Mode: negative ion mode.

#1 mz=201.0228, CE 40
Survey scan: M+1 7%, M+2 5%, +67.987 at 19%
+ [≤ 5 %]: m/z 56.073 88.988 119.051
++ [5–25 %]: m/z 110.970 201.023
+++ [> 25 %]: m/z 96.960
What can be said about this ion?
Ion formula probably C8H9O4S-. Estimated probability 0.89. tR 9.1 min.
Peaks: m/z 88.988 C2HO4-; m/z 96.960 HO4S-; m/z 201.023 C8H9O4S- (precursor)

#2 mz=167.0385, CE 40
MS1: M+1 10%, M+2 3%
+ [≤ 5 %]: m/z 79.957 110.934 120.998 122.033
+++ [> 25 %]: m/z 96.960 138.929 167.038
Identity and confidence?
C5H11O4S-; most likely C5H12O4S as [M-H]-. No structure assigned. Class: Organic sulfuric acids and derivatives. Estimated probability 0.99. tR 8.1 min.
Peaks: m/z 96.960 HO4S- loss of C5H10; m/z 167.038 C5H11O4S- (precursor)
Chance of each structure for C5H12O4S [M-H]-: 1-pentanol sulfate, CCCCCOS(=O)(=O)O, p=0.13; not listed, p=0.87

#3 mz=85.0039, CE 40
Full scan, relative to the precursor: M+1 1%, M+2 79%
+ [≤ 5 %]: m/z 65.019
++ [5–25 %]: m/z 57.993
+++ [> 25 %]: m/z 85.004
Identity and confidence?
C2HN2O2-; most likely C2H2N2O2 as [M-H]-. No structure assigned. Estimated probability 0.94. tR 8.5 min.
Peaks: m/z 57.993 CNO2- loss of HCN; m/z 85.004 C2HN2O2- (precursor)

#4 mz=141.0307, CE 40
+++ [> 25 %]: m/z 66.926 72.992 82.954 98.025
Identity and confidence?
Ion formula C5H5N2O3-; adduct and structure open. Estimated probability 1.00. tR 8.0 min.
Peaks: m/z 72.992 C2HO3- loss of C3H4N2; m/z 98.025 C4H4NO2- loss of HNCO

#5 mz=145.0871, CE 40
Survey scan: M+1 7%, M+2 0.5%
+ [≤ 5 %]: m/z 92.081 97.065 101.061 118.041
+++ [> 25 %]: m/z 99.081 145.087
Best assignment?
Ion formula C7H13O3-; adduct and structure open. Estimated probability 0.99. tR 9.1 min.
Peaks: m/z 99.081 C6H11O- loss of CH2O2; m/z 145.087 C7H13O3- (precursor)

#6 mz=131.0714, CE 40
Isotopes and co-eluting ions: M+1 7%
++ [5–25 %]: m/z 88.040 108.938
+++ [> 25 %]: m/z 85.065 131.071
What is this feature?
Ion formula C6H11O3-; adduct and structure open. Estimated probability 1.00. tR 8.2 min.
Peaks: m/z 85.065 C5H9O- loss of CH2O2; m/z 131.071 C6H11O3- (precursor)

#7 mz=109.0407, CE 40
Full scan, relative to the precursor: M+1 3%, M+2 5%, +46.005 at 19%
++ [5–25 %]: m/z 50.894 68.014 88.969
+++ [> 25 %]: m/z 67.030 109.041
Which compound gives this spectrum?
C5H5N2O-; most likely C5H6N2O as [M-H]-. No structure assigned. Estimated probability 0.98. tR 8.6 min.
Peaks: m/z 67.030 C3H3N2- loss of C2H2O; m/z 68.014 C3H2NO- loss of C2H3N; m/z 109.041 C5H5N2O- (precursor)
Chance of each structure for C5H6N2O [M-H]-: 1-Acetylimidazole, CC(=O)n1ccnc1, p=0.36; 1-imidazol-1-ylethenol, C=C(O)n1ccnc1, p=0.04; 1-(1H-imidazol-2-yl)ethenol, C=C(O)c1ncc[nH]1, p=0.04; not listed, p=0.56

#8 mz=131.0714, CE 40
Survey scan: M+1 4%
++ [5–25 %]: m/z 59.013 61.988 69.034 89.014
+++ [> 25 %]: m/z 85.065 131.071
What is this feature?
Ion formula C6H11O3-; adduct and structure open. Estimated probability 1.00. tR 8.4 min.
Peaks: m/z 59.013 C2H3O2- loss of C4H8O; m/z 69.034 C4H5O- loss of C2H6O2; m/z 85.065 C5H9O- loss of CH2O2; m/z 131.071 C6H11O3- (precursor)

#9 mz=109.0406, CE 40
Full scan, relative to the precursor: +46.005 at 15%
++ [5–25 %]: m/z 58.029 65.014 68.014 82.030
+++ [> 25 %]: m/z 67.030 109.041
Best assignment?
C5H5N2O-; most likely C5H6N2O as [M-H]-. No structure assigned. Estimated probability 0.99. tR 8.2 min.
Peaks: m/z 65.014 C3HN2- loss of C2H4O; m/z 67.030 C3H3N2- loss of C2H2O; m/z 68.014 C3H2NO- loss of C2H3N; m/z 82.030 C4H4NO- loss of HCN; m/z 109.041 C5H5N2O- (precursor)
Chance of each structure for C5H6N2O [M-H]-: N-[(Z)-2-cyanoethenyl]acetamide, CC(=O)NC=CC#N, p=0.43; N-(1-cyanoethenyl)acetamide, C=C(C#N)NC(C)=O, p=0.08; not listed, p=0.49

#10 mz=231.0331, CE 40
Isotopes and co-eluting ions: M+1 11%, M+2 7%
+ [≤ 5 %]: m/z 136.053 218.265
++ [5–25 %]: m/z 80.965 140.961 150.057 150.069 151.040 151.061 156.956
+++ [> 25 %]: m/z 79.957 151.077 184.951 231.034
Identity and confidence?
C9H11O5S-; most likely C9H12O5S as [M-H]-. No structure assigned. Estimated probability 0.97. tR 8.4 min.
Peaks: m/z 80.965 HO3S-; m/z 150.069 C9H10O2-•; m/z 151.040 C8H7O3- loss of CH4O2S; m/z 151.077 C9H11O2- loss of SO3; m/z 231.034 C9H11O5S- (precursor)

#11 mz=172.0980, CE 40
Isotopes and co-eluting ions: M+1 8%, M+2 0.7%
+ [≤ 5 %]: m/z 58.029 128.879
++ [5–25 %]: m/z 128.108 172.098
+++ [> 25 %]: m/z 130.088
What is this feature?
C8H14NO3-; most likely C8H15NO3 as [M-H]-. No structure assigned. Class: Carboxylic acids and derivatives. Estimated probability 1.00. tR 8.1 min.
Peaks: m/z 128.108 C7H14NO- loss of CO2; m/z 130.088 C6H12NO2- loss of C2H2O; m/z 172.098 C8H14NO3- (precursor)
Chance of each structure for C8H15NO3 [M-H]-: N-acetyl-l-leucine, CC(=O)NC(CC(C)C)C(=O)O, p=0.31; N-Acetyl-allo-isoleucine, CCC(C)C(NC(C)=O)C(=O)O, p=0.07; N-acetyl-d-norleucine, CCCCC(NC(C)=O)C(=O)O, p=0.04; not listed, p=0.58

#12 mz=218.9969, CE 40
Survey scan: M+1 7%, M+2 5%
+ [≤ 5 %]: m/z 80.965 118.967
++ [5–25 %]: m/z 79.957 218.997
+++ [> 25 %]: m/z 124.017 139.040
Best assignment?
C7H7O6S-; most likely C7H8O6S as [M-H]-. No structure assigned. Class: Organic sulfuric acids and derivatives. Estimated probability 1.00. tR 8.0 min.
Peaks: m/z 124.017 C6H4O3-•; m/z 139.040 C7H7O3- loss of SO3; m/z 218.997 C7H7O6S- (precursor)
Chance of each structure for C7H8O6S [M-H]-: (4-hydroxy-2-methoxyphenyl) hydrogen sulfate, COc1cc(O)ccc1OS(=O)(=O)O, p=0.15; COc1cc(OS(=O)(=O)O)ccc1O (in silico), p=0.07; 2-methylpyrogallol sulfate, COc1c(O)cccc1OS(=O)(=O)O, p=0.06; not listed, p=0.72

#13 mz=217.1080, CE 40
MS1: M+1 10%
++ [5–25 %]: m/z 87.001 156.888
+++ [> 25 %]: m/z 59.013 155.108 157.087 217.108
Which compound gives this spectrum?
Ion formula C10H17O5-; adduct and structure open. Estimated probability 1.00. tR 8.4 min.
Peaks: m/z 59.013 C2H3O2-; m/z 155.108 C9H15O2- loss of CH2O3; m/z 157.087 C8H13O3- loss of C2H4O2; m/z 217.108 C10H17O5- (precursor)

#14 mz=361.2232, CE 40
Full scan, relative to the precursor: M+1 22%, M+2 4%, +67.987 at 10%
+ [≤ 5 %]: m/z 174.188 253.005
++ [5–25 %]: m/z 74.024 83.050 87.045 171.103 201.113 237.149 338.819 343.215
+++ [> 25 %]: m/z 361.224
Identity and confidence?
Ion formula C18H33O7-; adduct and structure open. Estimated probability 0.95. tR 8.9 min.
Peaks: m/z 83.050 C5H7O-; m/z 87.045 C4H7O2-; m/z 171.103 C9H15O3-; m/z 201.113 C10H17O4-; m/z 361.224 C18H33O7- (precursor)

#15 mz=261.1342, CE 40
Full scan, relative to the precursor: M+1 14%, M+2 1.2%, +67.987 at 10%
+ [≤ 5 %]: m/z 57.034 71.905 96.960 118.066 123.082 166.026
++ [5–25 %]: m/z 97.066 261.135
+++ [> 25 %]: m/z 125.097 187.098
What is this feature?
Ion formula C12H21O6-; adduct and structure open. Class: Hydroxy acids and derivatives. Estimated probability 1.00. tR 8.9 min.
Peaks: m/z 97.066 C6H9O-; m/z 123.082 C8H11O-; m/z 125.097 C8H13O-; m/z 187.098 C9H15O4- loss of C3H6O2; m/z 261.135 C12H21O6- (precursor)

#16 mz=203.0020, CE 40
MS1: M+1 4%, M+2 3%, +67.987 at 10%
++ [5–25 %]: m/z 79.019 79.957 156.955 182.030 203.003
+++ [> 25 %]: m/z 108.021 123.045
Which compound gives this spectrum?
C7H7O5S-; most likely C7H8O5S as [M-H]-. No structure assigned. Class: Organic sulfuric acids and derivatives. Estimated probability 0.96. tR 8.4 min.
Peaks: m/z 79.019 C5H3O-; m/z 108.021 C6H4O2-•; m/z 123.045 C7H7O2- loss of SO3; m/z 203.003 C7H7O5S- (precursor)
Chance of each structure for C7H8O5S [M-H]-: 2-Methoxyphenol sulfate, COc1ccccc1OS(=O)(=O)O, p=0.26; 3-Methoxyphenol sulfate, COc1cccc(OS(=O)(=O)O)c1, p=0.07; not listed, p=0.67

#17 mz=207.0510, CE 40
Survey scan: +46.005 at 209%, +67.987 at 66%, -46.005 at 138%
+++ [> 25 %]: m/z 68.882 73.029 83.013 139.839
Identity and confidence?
Ion formula C7H11O7-; adduct and structure open. Estimated probability 0.98. tR 8.1 min.
Peaks: m/z 73.029 C3H5O2-; m/z 83.013 C4H3O2-

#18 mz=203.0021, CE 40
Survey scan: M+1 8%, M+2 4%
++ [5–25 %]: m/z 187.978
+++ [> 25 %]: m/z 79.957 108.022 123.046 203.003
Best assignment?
C7H7O5S-; most likely C7H8O5S as [M-H]-. No structure assigned. Class: Organic sulfuric acids and derivatives. Estimated probability 0.97. tR 8.1 min.
Peaks: m/z 108.022 C6H4O2-•; m/z 123.046 C7H7O2- loss of SO3; m/z 187.978 C6H4O5S-•; m/z 203.003 C7H7O5S- (precursor)
Chance of each structure for C7H8O5S [M-H]-: 2-Methoxyphenol sulfate, COc1ccccc1OS(=O)(=O)O, p=0.12; 3-Methoxyphenol sulfate, COc1cccc(OS(=O)(=O)O)c1, p=0.03; not listed, p=0.85

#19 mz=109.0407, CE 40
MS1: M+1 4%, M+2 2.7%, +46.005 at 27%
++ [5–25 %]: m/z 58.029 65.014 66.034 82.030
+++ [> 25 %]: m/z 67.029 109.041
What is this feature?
C5H5N2O-; most likely C5H6N2O as [M-H]-. No structure assigned. Estimated probability 0.97. tR 8.1 min.
Peaks: m/z 65.014 C3HN2- loss of C2H4O; m/z 67.029 C3H3N2- loss of C2H2O; m/z 82.030 C4H4NO- loss of HCN; m/z 109.041 C5H5N2O- (precursor)
Chance of each structure for C5H6N2O [M-H]-: N-[(Z)-2-cyanoethenyl]acetamide, CC(=O)NC=CC#N, p=0.43; N-(1-cyanoethenyl)acetamide, C=C(C#N)NC(C)=O, p=0.08; not listed, p=0.49

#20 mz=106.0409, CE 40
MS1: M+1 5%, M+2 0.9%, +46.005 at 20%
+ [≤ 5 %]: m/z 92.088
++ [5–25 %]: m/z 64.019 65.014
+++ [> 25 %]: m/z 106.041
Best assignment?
C5H4N3-; most likely C5H5N3 as [M-H]-. No structure assigned. Estimated probability 0.98. tR 8.3 min.
Peaks: m/z 64.019 C4H2N- loss of CH2N2; m/z 65.014 C3HN2- loss of C2H3N; m/z 106.041 C5H4N3- (precursor)
Chance of each structure for C5H5N3 [M-H]-: 2-(1-aminoethylidene)propanedinitrile, CC(N)=C(C#N)C#N, p=0.06; CC(CC#N)=NC#N (in silico), p=0.05; not listed, p=0.89

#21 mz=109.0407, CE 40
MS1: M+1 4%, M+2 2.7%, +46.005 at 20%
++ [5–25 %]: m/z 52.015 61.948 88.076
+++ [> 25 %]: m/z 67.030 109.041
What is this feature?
C5H5N2O-; most likely C5H6N2O as [M-H]-. No structure assigned. Estimated probability 0.99. tR 8.4 min.
Peaks: m/z 67.030 C3H3N2- loss of C2H2O; m/z 109.041 C5H5N2O- (precursor)
Chance of each structure for C5H6N2O [M-H]-: 1-Acetylimidazole, CC(=O)n1ccnc1, p=0.36; not listed, p=0.64

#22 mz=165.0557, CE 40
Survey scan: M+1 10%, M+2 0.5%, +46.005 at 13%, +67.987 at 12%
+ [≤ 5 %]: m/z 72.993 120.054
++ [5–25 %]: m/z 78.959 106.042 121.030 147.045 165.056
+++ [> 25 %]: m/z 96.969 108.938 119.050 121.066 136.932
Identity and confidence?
[M-H]- of 3-(3-Hydroxyphenyl)propionic acid (C9H10O3); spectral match. O=C(O)CCc1cccc(O)c1. Class: Phenylpropanoic acids. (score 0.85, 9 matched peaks). tR 9.0 min.
Peaks: m/z 106.042 C7H6O-•; m/z 119.050 C8H7O- loss of CH2O2; m/z 121.030 C7H5O2- loss of C2H4O; m/z 121.066 C8H9O- loss of CO2; m/z 165.056 C9H9O3- (precursor)

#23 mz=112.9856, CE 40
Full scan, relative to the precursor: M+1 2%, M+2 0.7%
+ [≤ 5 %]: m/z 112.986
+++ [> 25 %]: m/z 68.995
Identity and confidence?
Ion formula C2F3O2-; adduct and structure open. Class: Carboxylic acids and derivatives. Possibly formed in the source. Estimated probability 0.97. tR 8.6 min.
Peaks: m/z 68.995 CF3- loss of CO2; m/z 112.986 C2F3O2- (precursor)

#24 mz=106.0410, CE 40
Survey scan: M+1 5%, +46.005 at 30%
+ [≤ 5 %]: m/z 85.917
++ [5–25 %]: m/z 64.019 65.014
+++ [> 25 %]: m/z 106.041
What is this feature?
C5H4N3-; most likely C5H5N3 as [M-H]-. No structure assigned. Estimated probability 0.93. tR 8.1 min.
Peaks: m/z 64.019 C4H2N- loss of CH2N2; m/z 65.014 C3HN2- loss of C2H3N; m/z 106.041 C5H4N3- (precursor)
Chance of each structure for C5H5N3 [M-H]-: 5H-imidazo[1,2-b]pyrazole, c1cn2[nH]ccc2n1, p=0.13; 5-methyl-1H-pyrazole-3-carbonitrile, Cc1cc(C#N)n[nH]1, p=0.03; not listed, p=0.84

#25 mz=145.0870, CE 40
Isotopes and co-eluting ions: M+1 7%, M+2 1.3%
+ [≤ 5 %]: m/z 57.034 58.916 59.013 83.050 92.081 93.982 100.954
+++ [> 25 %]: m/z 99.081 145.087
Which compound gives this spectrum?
Ion formula C7H13O3-; adduct and structure open. Estimated probability 1.00. tR 8.8 min.
Peaks: m/z 57.034 C3H5O- loss of C4H8O2; m/z 99.081 C6H11O- loss of CH2O2; m/z 145.087 C7H13O3- (precursor)

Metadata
Source: Canis lupus familiaris
Mass spectrometer: Thermo Q Exactive Orbitrap
Sample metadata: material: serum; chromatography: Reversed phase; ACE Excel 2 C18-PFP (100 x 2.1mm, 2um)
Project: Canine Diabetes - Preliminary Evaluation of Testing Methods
